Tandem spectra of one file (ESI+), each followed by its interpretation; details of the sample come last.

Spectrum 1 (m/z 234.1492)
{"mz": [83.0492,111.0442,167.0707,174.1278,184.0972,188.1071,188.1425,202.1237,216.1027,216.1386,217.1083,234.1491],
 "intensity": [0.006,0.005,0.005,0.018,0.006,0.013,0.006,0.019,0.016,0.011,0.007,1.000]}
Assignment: The ion is C14H20NO2+. tR 0.7 min.
Assigned peaks: m/z 83.0492 C5H7O+ (C9H13NO lost); m/z 111.0442 C6H7O2+ (C8H13N lost); m/z 174.1278 C12H16N+ (C2H4O2 lost); m/z 188.1071 C12H14NO+ (C2H6O lost); m/z 202.1237 C13H16NO+ (CH4O lost); m/z 216.1386 C14H18NO+ (H2O lost); m/z 234.1491 C14H20NO2+ (precursor)

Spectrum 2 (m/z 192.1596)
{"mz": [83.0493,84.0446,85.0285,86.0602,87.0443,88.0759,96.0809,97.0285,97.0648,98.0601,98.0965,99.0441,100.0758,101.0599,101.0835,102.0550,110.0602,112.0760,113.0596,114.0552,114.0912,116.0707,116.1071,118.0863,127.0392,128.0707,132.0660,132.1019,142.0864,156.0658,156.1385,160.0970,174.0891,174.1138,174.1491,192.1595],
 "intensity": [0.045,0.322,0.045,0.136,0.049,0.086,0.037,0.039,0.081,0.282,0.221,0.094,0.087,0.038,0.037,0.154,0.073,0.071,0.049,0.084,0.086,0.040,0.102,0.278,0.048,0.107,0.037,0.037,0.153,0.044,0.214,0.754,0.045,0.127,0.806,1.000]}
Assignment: Ion C9H22NO3+, likely [M+H]+ of C9H21NO3; structure open. tR 0.8 min.
Assigned peaks: m/z 83.0493 C5H7O+ (C4H15NO2 lost); m/z 84.0446 C4H6NO+ (C5H16O2 lost); m/z 85.0285 C4H5O2+ (C5H17NO lost); m/z 86.0602 C4H8NO+ (C5H14O2 lost); m/z 87.0443 C4H7O2+ (C5H15NO lost); m/z 88.0759 C4H10NO+ (C5H12O2 lost); m/z 96.0809 C6H10N+ (C3H12O3 lost); m/z 97.0648 C6H9O+ (C3H13NO2 lost); m/z 98.0601 C5H8NO+ (C4H14O2 lost); m/z 98.0965 C6H12N+ (C3H10O3 lost); m/z 99.0441 C5H7O2+ (C4H15NO lost); m/z 100.0758 C5H10NO+ (C4H12O2 lost); m/z 101.0599 C5H9O2+ (C4H13NO lost); m/z 102.0550 C4H8NO2+ (C5H14O lost); m/z 112.0760 C6H10NO+ (C3H12O2 lost); m/z 114.0912 C6H12NO+ (C3H10O2 lost); m/z 116.1071 C6H14NO+ (C3H8O2 lost); m/z 118.0863 C5H12NO2+ (C4H10O lost); m/z 132.1019 C6H14NO2+ (C3H8O lost); m/z 156.1385 C9H18NO+ (2 H2O lost); m/z 174.1491 C9H20NO2+ (H2O lost); m/z 192.1595 C9H22NO3+ (precursor)

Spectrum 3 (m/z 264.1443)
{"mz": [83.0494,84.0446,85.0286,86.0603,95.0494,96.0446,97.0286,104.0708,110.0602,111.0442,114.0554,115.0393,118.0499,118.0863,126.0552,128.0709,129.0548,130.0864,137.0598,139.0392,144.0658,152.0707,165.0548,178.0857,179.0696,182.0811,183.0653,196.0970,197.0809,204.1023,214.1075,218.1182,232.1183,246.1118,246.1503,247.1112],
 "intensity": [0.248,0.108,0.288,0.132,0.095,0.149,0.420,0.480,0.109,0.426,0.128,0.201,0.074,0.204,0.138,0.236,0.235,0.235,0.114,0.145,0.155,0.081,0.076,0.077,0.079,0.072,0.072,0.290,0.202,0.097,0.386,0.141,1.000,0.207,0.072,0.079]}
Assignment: The ion is C11H22NO6+. tR 1.0 min.
Assigned peaks: m/z 83.0494 C5H7O+ (C6H15NO5 lost); m/z 84.0446 C4H6NO+ (C7H16O5 lost); m/z 85.0286 C4H5O2+ (C7H17NO4 lost); m/z 86.0603 C4H8NO+ (C7H14O5 lost); m/z 95.0494 C6H7O+ (C5H15NO5 lost); m/z 96.0446 C5H6NO+ (C6H16O5 lost); m/z 97.0286 C5H5O2+ (C6H17NO4 lost); m/z 104.0708 C4H10NO2+ (C7H12O4 lost); m/z 110.0602 C6H8NO+ (C5H14O5 lost); m/z 111.0442 C6H7O2+ (C5H15NO4 lost); m/z 114.0554 C5H8NO2+ (C6H14O4 lost); m/z 115.0393 C5H7O3+ (C6H15NO3 lost); m/z 118.0499 C4H8NO3+ (C7H14O3 lost); m/z 118.0863 C5H12NO2+ (C6H10O4 lost); m/z 126.0552 C6H8NO2+ (C5H14O4 lost); m/z 128.0709 C6H10NO2+ (C5H12O4 lost); m/z 129.0548 C6H9O3+ (C5H13NO3 lost); m/z 130.0864 C6H12NO2+ (C5H10O4 lost); m/z 137.0598 C8H9O2+ (C3H13NO4 lost); m/z 139.0392 C7H7O3+ (C4H15NO3 lost); m/z 144.0658 C6H10NO3+ (C5H12O3 lost); m/z 152.0707 C8H10NO2+ (C3H12O4 lost); m/z 165.0548 C9H9O3+ (C2H13NO3 lost); m/z 178.0857 C10H12NO2+ (CH10O4 lost); m/z 179.0696 C10H11O3+ (CH11NO3 lost); m/z 182.0811 C9H12NO3+ (C2H10O3 lost); m/z 183.0653 C9H11O4+ (C2H11NO2 lost); m/z 196.0970 C10H14NO3+ (CH8O3 lost); m/z 197.0809 C10H13O4+ (CH9NO2 lost); m/z 214.1075 C10H16NO4+ (CH6O2 lost); m/z 232.1183 C10H18NO5+ (CH4O lost)

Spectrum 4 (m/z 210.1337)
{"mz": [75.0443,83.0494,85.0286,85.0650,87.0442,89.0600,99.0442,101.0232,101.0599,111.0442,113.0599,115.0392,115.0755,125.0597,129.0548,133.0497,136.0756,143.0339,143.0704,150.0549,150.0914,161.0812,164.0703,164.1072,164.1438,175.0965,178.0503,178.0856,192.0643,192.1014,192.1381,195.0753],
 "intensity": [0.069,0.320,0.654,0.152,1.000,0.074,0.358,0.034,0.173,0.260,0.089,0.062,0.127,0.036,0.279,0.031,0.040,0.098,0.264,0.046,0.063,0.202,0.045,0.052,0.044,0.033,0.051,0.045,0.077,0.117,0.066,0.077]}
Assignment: Ion C8H20NO5+, likely [M+NH4]+ of C8H16O5; structure open. tR 1.4 min.
Assigned peaks: m/z 75.0443 C3H7O2+ (C5H13NO3 lost); m/z 83.0494 C5H7O+ (C3H13NO4 lost); m/z 85.0286 C4H5O2+ (C4H15NO3 lost); m/z 85.0650 C5H9O+ (C3H11NO4 lost); m/z 87.0442 C4H7O2+ (C4H13NO3 lost); m/z 89.0600 C4H9O2+ (C4H11NO3 lost); m/z 99.0442 C5H7O2+ (C3H13NO3 lost); m/z 101.0599 C5H9O2+ (C3H11NO3 lost); m/z 111.0442 C6H7O2+ (C2H13NO3 lost); m/z 113.0599 C6H9O2+ (C2H11NO3 lost); m/z 115.0392 C5H7O3+ (C3H13NO2 lost); m/z 115.0755 C6H11O2+ (C2H9NO3 lost); m/z 129.0548 C6H9O3+ (C2H11NO2 lost); m/z 143.0704 C7H11O3+ (CH9NO2 lost); m/z 161.0812 C7H13O4+ (CH7NO lost)

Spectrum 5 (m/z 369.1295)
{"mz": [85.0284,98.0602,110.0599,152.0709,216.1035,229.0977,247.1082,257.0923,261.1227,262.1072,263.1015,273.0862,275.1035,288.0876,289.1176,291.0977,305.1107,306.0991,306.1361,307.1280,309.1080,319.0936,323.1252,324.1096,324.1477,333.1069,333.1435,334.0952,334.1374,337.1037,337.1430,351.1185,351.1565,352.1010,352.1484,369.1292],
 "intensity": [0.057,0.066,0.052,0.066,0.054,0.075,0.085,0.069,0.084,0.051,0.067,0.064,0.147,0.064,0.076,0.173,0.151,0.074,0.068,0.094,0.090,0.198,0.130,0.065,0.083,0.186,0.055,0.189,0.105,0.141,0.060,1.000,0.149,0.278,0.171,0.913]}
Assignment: Ion C16H21N2O8+, likely [M+H]+ of C16H20N2O8; structure open. tR 2.1 min.
Assigned peaks: m/z 85.0284 C4H5O2+; m/z 98.0602 C5H8NO+; m/z 110.0599 C6H8NO+; m/z 152.0709 C8H10NO2+; m/z 229.0977 C13H13N2O2+ (C3H8O6 lost); m/z 247.1082 C13H15N2O3+ (C3H6O5 lost); m/z 257.0923 C14H13N2O3+ (C2H8O5 lost); m/z 261.1227 C14H17N2O3+ (C2H4O5 lost); m/z 262.1072 C14H16NO4+ (C2H5NO4 lost); m/z 275.1035 C14H15N2O4+ (C2H6O4 lost); m/z 288.0876 C15H14NO5+ (CH7NO3 lost); m/z 289.1176 C15H17N2O4+ (CH4O4 lost); m/z 291.0977 C14H15N2O5+ (C2H6O3 lost); m/z 305.1107 C12H19NO8+•; m/z 309.1080 C14H17N2O6+ (C2H4O2 lost); m/z 319.0936 C15H15N2O6+ (CH6O2 lost); m/z 323.1252 C15H19N2O6+ (CH2O2 lost); m/z 337.1037 C15H17N2O7+ (CH4O lost); m/z 351.1185 C16H19N2O7+ (H2O lost); m/z 369.1292 C16H21N2O8+ (precursor)

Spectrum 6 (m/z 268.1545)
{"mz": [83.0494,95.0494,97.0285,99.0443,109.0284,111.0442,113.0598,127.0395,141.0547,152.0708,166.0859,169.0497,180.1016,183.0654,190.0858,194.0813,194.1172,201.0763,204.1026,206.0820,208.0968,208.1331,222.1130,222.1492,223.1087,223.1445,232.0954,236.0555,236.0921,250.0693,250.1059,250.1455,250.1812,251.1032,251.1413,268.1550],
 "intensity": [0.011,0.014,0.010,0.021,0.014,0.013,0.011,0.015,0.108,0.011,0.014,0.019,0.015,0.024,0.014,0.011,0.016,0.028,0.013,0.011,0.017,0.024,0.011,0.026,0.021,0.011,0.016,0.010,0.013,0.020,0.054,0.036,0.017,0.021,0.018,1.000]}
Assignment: The ion is C14H22NO4+. tR 2.1 min.
Assigned peaks: m/z 83.0494 C5H7O+ (C9H15NO3 lost); m/z 95.0494 C6H7O+ (C8H15NO3 lost); m/z 97.0285 C5H5O2+ (C9H17NO2 lost); m/z 99.0443 C5H7O2+ (C9H15NO2 lost); m/z 109.0284 C6H5O2+ (C8H17NO2 lost); m/z 111.0442 C6H7O2+ (C8H15NO2 lost); m/z 113.0598 C6H9O2+ (C8H13NO2 lost); m/z 127.0395 C6H7O3+ (C8H15NO lost); m/z 141.0547 C7H9O3+ (C7H13NO lost); m/z 152.0708 C8H10NO2+ (C6H12O2 lost); m/z 166.0859 C9H12NO2+ (C5H10O2 lost); m/z 169.0497 C8H9O4+ (C6H13N lost); m/z 180.1016 C10H14NO2+ (C4H8O2 lost); m/z 183.0654 C9H11O4+ (C5H11N lost); m/z 190.0858 C11H12NO2+ (C3H10O2 lost); m/z 194.0813 C10H12NO3+ (C4H10O lost); m/z 194.1172 C11H16NO2+ (C3H6O2 lost); m/z 204.1026 C12H14NO2+ (C2H8O2 lost); m/z 206.0820 C11H12NO3+ (C3H10O lost); m/z 208.0968 C11H14NO3+ (C3H8O lost); m/z 208.1331 C12H18NO2+ (C2H4O2 lost); m/z 222.1130 C12H16NO3+ (C2H6O lost); m/z 222.1492 C13H20NO2+ (CH2O2 lost); m/z 268.1550 C14H22NO4+ (precursor)

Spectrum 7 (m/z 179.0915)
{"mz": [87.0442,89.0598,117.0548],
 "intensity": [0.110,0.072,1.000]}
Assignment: Ion C7H15O5+, likely [M+H]+ of C7H14O5; structure open. tR 2.2 min.
Candidates for C7H14O5 [M+H]+, with the chance of each: 2-(2-hydroxyethoxy)ethyl 2-methoxyacetate, COCC(=O)OCCOCCO: 0.17; other: 0.83
Assigned peaks: m/z 87.0442 C4H7O2+ (C3H8O3 lost); m/z 89.0598 C4H9O2+ (C3H6O3 lost); m/z 117.0548 C5H9O3+ (C2H6O2 lost)

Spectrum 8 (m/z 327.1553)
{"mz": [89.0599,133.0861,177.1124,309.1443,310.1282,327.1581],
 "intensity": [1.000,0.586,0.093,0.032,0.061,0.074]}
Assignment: Best ion formula, uncertain: C15H23N2O6+. tR 3.0 min.
Assigned peaks: m/z 89.0599 C4H9O2+; m/z 133.0861 C6H13O3+ (C9H10N2O3 lost); m/z 177.1124 C8H17O4+ (C7H6N2O2 lost); m/z 310.1282 C15H20NO6+ (NH3 lost); m/z 327.1581 C15H23N2O6+ (precursor)

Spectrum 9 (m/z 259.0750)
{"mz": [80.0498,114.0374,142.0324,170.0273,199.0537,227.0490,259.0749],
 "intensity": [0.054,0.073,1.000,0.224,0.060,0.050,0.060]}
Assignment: Ion C10H15N2O4S+, likely [M+H]+ of C10H14N2O4S; structure open. tR 3.5 min.
Assigned peaks: m/z 80.0498 C5H6N+ (C5H9NO4S lost); m/z 114.0374 C5H8NS+ (C5H7NO4 lost); m/z 142.0324 C6H8NOS+ (C4H7NO3 lost); m/z 170.0273 C7H8NO2S+ (C3H7NO2 lost); m/z 199.0537 C8H11N2O2S+ (C2H4O2 lost); m/z 227.0490 C9H11N2O3S+ (CH4O lost); m/z 259.0749 C10H15N2O4S+ (precursor)

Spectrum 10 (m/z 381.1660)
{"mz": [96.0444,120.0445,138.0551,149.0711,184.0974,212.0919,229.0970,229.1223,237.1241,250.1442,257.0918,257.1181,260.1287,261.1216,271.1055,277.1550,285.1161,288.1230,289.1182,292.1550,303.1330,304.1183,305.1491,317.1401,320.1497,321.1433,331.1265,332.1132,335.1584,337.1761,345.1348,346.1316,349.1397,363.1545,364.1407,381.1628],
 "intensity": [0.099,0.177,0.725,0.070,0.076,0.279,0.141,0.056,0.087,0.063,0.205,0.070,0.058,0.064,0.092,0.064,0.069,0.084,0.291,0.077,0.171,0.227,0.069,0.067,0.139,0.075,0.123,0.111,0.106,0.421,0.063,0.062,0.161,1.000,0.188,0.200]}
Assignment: Ion C18H25N2O7+, likely [M+H]+ of C18H24N2O7; structure open. tR 4.9 min.
Assigned peaks: m/z 96.0444 C5H6NO+; m/z 120.0445 C7H6NO+; m/z 138.0551 C7H8NO2+; m/z 149.0711 C8H9N2O+; m/z 184.0974 C9H14NO3+ (C9H11NO4 lost); m/z 212.0919 C10H14NO4+ (C8H11NO3 lost); m/z 229.0970 C13H13N2O2+ (C5H12O5 lost); m/z 229.1223 C15H17O2+ (C3H8N2O5 lost); m/z 237.1241 C12H17N2O3+ (C6H8O4 lost); m/z 250.1442 C14H20NO3+ (C4H5NO4 lost); m/z 257.1181 C16H17O3+ (C2H8N2O4 lost); m/z 260.1287 C15H18NO3+ (C3H7NO4 lost); m/z 277.1550 C15H21N2O3+ (C3H4O4 lost); m/z 288.1230 C16H18NO4+ (C2H7NO3 lost); m/z 289.1182 C15H17N2O4+ (C3H8O3 lost); m/z 292.1550 C16H22NO4+ (C2H3NO3 lost); m/z 304.1183 C16H18NO5+ (C2H7NO2 lost); m/z 305.1491 C16H21N2O4+ (C2H4O3 lost); m/z 320.1497 C17H22NO5+ (CH3NO2 lost); m/z 332.1132 C17H18NO6+ (CH7NO lost); m/z 337.1761 C17H25N2O5+ (CO2 lost); m/z 349.1397 C17H21N2O6+ (CH4O lost); m/z 363.1545 C18H23N2O6+ (H2O lost); m/z 364.1407 C18H22NO7+ (NH3 lost); m/z 381.1628 C18H25N2O7+ (precursor)

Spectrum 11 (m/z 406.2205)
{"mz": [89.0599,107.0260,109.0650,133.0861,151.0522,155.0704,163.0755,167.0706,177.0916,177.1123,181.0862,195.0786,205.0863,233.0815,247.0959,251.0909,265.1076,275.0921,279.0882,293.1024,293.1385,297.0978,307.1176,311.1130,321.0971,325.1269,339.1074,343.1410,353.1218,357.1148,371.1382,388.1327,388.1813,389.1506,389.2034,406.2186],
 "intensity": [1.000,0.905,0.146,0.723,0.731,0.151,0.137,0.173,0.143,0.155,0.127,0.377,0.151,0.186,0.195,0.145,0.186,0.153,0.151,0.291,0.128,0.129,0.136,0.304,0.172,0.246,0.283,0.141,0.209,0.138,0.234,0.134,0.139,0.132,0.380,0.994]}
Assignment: Ion C16H37ClNO8+, likely [M+NH4]+ of C16H33ClO8; structure open. tR 5.0 min.
Candidates for C16H33ClO8 [M+NH4]+, with the chance of each: OCCOCCOCCOCCOCCOCCOCCOCCCl: 0.47; other: 0.53
Assigned peaks: m/z 89.0599 C4H9O2+; m/z 107.0260 C4H8ClO+; m/z 109.0650 C7H9O+; m/z 133.0861 C6H13O3+; m/z 151.0522 C6H12ClO2+; m/z 155.0704 C8H11O3+; m/z 163.0755 C10H11O2+; m/z 167.0706 C9H11O3+; m/z 177.0916 C11H13O2+; m/z 177.1123 C8H17O4+; m/z 181.0862 C10H13O3+; m/z 195.0786 C8H16ClO3+; m/z 406.2186 C16H37ClNO8+ (precursor)

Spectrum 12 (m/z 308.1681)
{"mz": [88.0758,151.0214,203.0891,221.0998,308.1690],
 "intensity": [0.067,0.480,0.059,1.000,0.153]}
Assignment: The ion is C17H26NO2S+. tR 5.3 min.
Assigned peaks: m/z 88.0758 C4H10NO+; m/z 151.0214 C8H7OS+ (C9H19NO lost); m/z 203.0891 C13H15S+ (C4H11NO2 lost); m/z 221.0998 C13H17OS+ (C4H9NO lost); m/z 308.1690 C17H26NO2S+ (precursor)

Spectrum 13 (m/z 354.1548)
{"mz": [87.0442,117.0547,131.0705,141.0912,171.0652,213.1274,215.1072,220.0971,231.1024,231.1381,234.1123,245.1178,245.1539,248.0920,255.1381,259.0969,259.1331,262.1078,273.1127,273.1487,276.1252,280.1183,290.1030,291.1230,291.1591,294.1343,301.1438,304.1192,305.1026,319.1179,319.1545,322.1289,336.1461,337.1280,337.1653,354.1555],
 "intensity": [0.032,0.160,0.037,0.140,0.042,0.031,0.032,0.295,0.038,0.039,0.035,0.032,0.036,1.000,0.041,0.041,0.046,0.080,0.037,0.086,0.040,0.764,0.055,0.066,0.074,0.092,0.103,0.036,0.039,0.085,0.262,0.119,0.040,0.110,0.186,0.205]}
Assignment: The ion is C17H24NO7+. tR 5.6 min.
Assigned peaks: m/z 117.0547 C5H9O3+; m/z 141.0912 C8H13O2+; m/z 171.0652 C8H11O4+ (C9H13NO3 lost); m/z 220.0971 C12H14NO3+ (C5H10O4 lost); m/z 248.0920 C13H14NO4+ (C4H10O3 lost); m/z 259.0969 C15H15O4+ (C2H9NO3 lost); m/z 259.1331 C16H19O3+ (CH5NO4 lost); m/z 262.1078 C14H16NO4+ (C3H8O3 lost); m/z 280.1183 C14H18NO5+ (C3H6O2 lost); m/z 290.1030 C15H16NO5+ (C2H8O2 lost); m/z 291.1230 C16H19O5+ (CH5NO2 lost); m/z 294.1343 C15H20NO5+ (C2H4O2 lost); m/z 319.1179 C17H19O6+ (H2O + NH3 lost); m/z 322.1289 C16H20NO6+ (CH4O lost); m/z 337.1280 C17H21O7+ (NH3 lost); m/z 354.1555 C17H24NO7+ (precursor)

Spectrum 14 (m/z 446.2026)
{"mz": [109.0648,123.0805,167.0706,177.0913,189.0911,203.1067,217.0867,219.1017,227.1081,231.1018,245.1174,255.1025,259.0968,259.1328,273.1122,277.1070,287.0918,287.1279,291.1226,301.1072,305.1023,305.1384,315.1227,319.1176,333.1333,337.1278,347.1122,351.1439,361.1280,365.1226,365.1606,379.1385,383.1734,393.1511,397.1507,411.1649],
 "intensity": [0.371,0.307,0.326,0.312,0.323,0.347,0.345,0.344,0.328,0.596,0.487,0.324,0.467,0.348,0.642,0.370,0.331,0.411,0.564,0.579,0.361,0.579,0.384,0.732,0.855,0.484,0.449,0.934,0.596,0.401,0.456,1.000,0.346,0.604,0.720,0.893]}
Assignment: Ion C20H32NO10+, likely [M+NH4]+ of C20H28O10; structure open. tR 6.1 min.
Assigned peaks: m/z 109.0648 C7H9O+; m/z 123.0805 C8H11O+; m/z 167.0706 C9H11O3+; m/z 177.0913 C11H13O2+; m/z 189.0911 C12H13O2+; m/z 203.1067 C13H15O2+; m/z 217.0867 C13H13O3+; m/z 219.1017 C13H15O3+; m/z 231.1018 C14H15O3+; m/z 245.1174 C15H17O3+; m/z 287.1279 C17H19O4+ (C3H13NO6 lost); m/z 301.1072 C17H17O5+ (C3H15NO5 lost); m/z 305.1384 C17H21O5+ (C3H11NO5 lost); m/z 315.1227 C18H19O5+ (C2H13NO5 lost); m/z 319.1176 C17H19O6+ (C3H13NO4 lost); m/z 333.1333 C18H21O6+ (C2H11NO4 lost); m/z 337.1278 C17H21O7+ (C3H11NO3 lost); m/z 347.1122 C18H19O7+ (C2H13NO3 lost); m/z 351.1439 C18H23O7+ (C2H9NO3 lost); m/z 361.1280 C19H21O7+ (CH11NO3 lost); m/z 365.1226 C18H21O8+ (C2H11NO2 lost); m/z 365.1606 C19H25O7+ (CH7NO3 lost); m/z 379.1385 C19H23O8+ (CH9NO2 lost); m/z 397.1507 C19H25O9+ (CH7NO lost); m/z 411.1649 C20H27O9+ (H2O + NH3 lost)

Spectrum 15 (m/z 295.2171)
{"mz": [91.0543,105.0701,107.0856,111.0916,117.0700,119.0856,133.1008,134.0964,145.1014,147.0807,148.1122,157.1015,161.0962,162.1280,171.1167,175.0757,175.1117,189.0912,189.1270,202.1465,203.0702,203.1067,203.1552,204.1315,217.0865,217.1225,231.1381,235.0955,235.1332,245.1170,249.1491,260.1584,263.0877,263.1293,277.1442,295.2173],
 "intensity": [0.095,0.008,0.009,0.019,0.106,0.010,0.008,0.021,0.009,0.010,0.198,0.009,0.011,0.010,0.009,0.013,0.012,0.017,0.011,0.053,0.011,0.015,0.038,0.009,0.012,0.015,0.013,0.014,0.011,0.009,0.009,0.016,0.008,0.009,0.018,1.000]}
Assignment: The ion is C20H27N2+. tR 6.3 min.
Assigned peaks: m/z 91.0543 C7H7+; m/z 105.0701 C8H9+ (C12H18N2 lost); m/z 107.0856 C8H11+ (C12H16N2 lost); m/z 111.0916 C6H11N2+ (C14H16 lost); m/z 117.0700 C9H9+ (C11H18N2 lost); m/z 119.0856 C9H11+ (C11H16N2 lost); m/z 133.1008 C10H13+ (C10H14N2 lost); m/z 134.0964 C9H12N+ (C11H15N lost); m/z 145.1014 C11H13+ (C9H14N2 lost); m/z 148.1122 C10H14N+ (C10H13N lost); m/z 157.1015 C12H13+ (C8H14N2 lost); m/z 162.1280 C11H16N+ (C9H11N lost); m/z 171.1167 C13H15+ (C7H12N2 lost); m/z 202.1465 C13H18N2+•; m/z 203.1552 C13H19N2+ (C7H8 lost); m/z 295.2173 C20H27N2+ (precursor)

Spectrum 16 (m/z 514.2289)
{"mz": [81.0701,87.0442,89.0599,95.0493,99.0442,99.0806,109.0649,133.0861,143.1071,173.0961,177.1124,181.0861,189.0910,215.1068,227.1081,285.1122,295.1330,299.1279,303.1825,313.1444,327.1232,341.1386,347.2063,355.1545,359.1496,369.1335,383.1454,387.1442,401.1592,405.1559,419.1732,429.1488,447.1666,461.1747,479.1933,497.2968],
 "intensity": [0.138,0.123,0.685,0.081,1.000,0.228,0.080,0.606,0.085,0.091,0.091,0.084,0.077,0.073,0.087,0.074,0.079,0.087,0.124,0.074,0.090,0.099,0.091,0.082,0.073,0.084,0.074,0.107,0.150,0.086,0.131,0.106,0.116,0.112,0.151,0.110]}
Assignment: Ion C24H36NO11+, likely [M+NH4]+ of C24H32O11; structure open. tR 6.3 min.
Assigned peaks: m/z 81.0701 C6H9+; m/z 87.0442 C4H7O2+; m/z 89.0599 C4H9O2+; m/z 95.0493 C6H7O+; m/z 99.0442 C5H7O2+; m/z 99.0806 C6H11O+; m/z 109.0649 C7H9O+; m/z 133.0861 C6H13O3+; m/z 143.1071 C8H15O2+; m/z 173.0961 C12H13O+; m/z 177.1124 C8H17O4+; m/z 181.0861 C10H13O3+; m/z 189.0910 C12H13O2+; m/z 215.1068 C14H15O2+; m/z 303.1825 C18H25NO3+•; m/z 347.2063 C17H31O7+ (C7H5NO4 lost); m/z 355.1545 C21H23O5+ (C3H13NO6 lost); m/z 369.1335 C21H21O6+ (C3H15NO5 lost); m/z 387.1442 C21H23O7+ (C3H13NO4 lost); m/z 401.1592 C22H25O7+ (C2H11NO4 lost); m/z 405.1559 C21H25O8+ (C3H11NO3 lost); m/z 447.1666 C23H27O9+ (CH9NO2 lost); m/z 479.1933 C24H31O10+ (H2O + NH3 lost)

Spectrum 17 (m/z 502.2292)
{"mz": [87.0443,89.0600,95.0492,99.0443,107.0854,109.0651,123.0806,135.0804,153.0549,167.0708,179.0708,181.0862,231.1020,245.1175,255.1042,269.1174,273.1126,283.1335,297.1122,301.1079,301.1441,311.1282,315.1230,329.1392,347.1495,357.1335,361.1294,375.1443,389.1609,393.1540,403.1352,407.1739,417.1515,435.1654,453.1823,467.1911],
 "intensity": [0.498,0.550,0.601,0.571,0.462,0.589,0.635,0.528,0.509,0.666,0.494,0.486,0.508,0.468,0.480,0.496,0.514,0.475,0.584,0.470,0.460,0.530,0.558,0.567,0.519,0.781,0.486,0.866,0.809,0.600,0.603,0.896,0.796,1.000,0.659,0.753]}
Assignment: The ion is C23H36NO11+. tR 6.8 min.
Assigned peaks: m/z 87.0443 C4H7O2+; m/z 89.0600 C4H9O2+; m/z 95.0492 C6H7O+; m/z 99.0443 C5H7O2+; m/z 107.0854 C8H11+; m/z 109.0651 C7H9O+; m/z 123.0806 C8H11O+; m/z 135.0804 C9H11O+; m/z 153.0549 C8H9O3+; m/z 167.0708 C9H11O3+; m/z 179.0708 C10H11O3+; m/z 181.0862 C10H13O3+; m/z 231.1020 C14H15O3+; m/z 245.1175 C15H17O3+; m/z 255.1042 C19H13N+•; m/z 269.1174 C17H17O3+; m/z 273.1126 C16H17O4+; m/z 357.1335 C20H21O6+ (C3H15NO5 lost); m/z 375.1443 C20H23O7+ (C3H13NO4 lost); m/z 389.1609 C21H25O7+ (C2H11NO4 lost); m/z 393.1540 C20H25O8+ (C3H11NO3 lost); m/z 435.1654 C22H27O9+ (CH9NO2 lost); m/z 467.1911 C23H31O10+ (H2O + NH3 lost)

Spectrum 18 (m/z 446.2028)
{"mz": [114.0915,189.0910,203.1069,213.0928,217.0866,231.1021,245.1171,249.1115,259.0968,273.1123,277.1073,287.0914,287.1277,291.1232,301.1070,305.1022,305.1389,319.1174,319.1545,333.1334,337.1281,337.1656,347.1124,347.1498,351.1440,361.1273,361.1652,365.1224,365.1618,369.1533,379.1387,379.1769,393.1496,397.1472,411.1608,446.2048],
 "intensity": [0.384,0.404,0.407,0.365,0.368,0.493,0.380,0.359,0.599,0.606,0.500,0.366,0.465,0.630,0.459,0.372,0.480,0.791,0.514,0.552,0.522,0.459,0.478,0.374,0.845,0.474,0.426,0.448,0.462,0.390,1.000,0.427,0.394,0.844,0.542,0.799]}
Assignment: The ion is C20H32NO10+. tR 6.8 min.
Assigned peaks: m/z 189.0910 C12H13O2+; m/z 203.1069 C13H15O2+; m/z 217.0866 C13H13O3+; m/z 231.1021 C14H15O3+; m/z 245.1171 C15H17O3+; m/z 249.1115 C14H17O4+ (C6H15NO6 lost); m/z 287.1277 C17H19O4+ (C3H13NO6 lost); m/z 301.1070 C17H17O5+ (C3H15NO5 lost); m/z 305.1389 C17H21O5+ (C3H11NO5 lost); m/z 319.1174 C17H19O6+ (C3H13NO4 lost); m/z 319.1545 C18H23O5+ (C2H9NO5 lost); m/z 333.1334 C18H21O6+ (C2H11NO4 lost); m/z 337.1281 C17H21O7+ (C3H11NO3 lost); m/z 337.1656 C18H25O6+ (C2H7NO4 lost); m/z 347.1124 C18H19O7+ (C2H13NO3 lost); m/z 347.1498 C19H23O6+ (CH9NO4 lost); m/z 351.1440 C18H23O7+ (C2H9NO3 lost); m/z 361.1273 C19H21O7+ (CH11NO3 lost); m/z 365.1224 C18H21O8+ (C2H11NO2 lost); m/z 379.1387 C19H23O8+ (CH9NO2 lost); m/z 446.2048 C20H32NO10+ (precursor)

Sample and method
Source given for the study: Ocean Environmental Samples
MS platform: Q Exactive
Study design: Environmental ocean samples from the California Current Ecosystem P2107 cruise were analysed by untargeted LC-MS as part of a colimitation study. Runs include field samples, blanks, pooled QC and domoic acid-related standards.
Sample metadata: method: Q Exactive
Study: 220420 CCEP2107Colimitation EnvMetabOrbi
